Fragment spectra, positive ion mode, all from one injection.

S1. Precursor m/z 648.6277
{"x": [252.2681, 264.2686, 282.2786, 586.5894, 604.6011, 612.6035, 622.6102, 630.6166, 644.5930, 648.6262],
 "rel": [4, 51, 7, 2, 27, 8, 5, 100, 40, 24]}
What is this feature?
Lipid: Cer 18:1;O2/24:1 (C42H81NO3, [M+H]+). Elutes at 510 s.

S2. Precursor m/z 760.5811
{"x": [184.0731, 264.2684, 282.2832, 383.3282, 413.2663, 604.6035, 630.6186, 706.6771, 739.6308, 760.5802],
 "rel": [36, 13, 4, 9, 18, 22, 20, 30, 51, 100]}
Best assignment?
[M+H]+ of PC 34:1, C42H82NO8P (rule-based lipid annotation). Elutes at 513 s.

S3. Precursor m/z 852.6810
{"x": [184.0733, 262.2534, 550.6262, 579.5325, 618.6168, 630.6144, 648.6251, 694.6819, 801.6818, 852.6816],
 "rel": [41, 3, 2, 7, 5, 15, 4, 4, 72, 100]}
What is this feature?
Level 3: PC O-42:4 | C50H94NO7P | [M+H]+. Elutes at 521 s.

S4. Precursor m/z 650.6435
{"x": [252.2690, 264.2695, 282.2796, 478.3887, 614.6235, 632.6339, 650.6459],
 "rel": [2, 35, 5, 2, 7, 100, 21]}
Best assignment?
Assigned ions: 632.6339 C42H82NO2+, 614.6235 C42H80NO+, 264.2695 C18H34N+. Lipid: Cer 18:1;O2/24:0 (C42H83NO3, [M+H]+). Elutes at 544 s.

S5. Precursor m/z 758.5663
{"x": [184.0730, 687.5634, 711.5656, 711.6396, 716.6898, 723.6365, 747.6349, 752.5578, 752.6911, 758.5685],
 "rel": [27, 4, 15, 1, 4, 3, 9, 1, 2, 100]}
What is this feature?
Fragments are those of a phosphatidylcholine. Mass fits PC 34:2, C42H80NO8P, as [M+H]+. Elutes at 555 s.

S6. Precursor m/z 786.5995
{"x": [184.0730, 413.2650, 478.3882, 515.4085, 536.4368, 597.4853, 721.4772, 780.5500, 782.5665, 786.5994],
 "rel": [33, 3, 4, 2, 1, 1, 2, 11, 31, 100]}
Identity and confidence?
[M+H]+ of PC 36:2, C44H84NO8P (rule-based lipid annotation). Elutes at 578 s.

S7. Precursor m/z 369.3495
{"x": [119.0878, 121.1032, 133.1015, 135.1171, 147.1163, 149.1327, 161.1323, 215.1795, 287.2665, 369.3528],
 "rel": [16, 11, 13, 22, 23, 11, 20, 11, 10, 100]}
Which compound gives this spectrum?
Composition C27H45+; not identified further. Likely class: Steroids and steroid derivatives. Elutes at 628 s.

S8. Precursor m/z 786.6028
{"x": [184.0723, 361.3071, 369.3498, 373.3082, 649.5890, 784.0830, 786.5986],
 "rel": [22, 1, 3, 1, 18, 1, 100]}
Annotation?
[M+H]+ of PC 36:2, C44H84NO8P (rule-based lipid annotation). Sum composition; the individual chains are not resolved. Elutes at 649 s.

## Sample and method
Species: Homo sapiens
Material: plasma
Dataset: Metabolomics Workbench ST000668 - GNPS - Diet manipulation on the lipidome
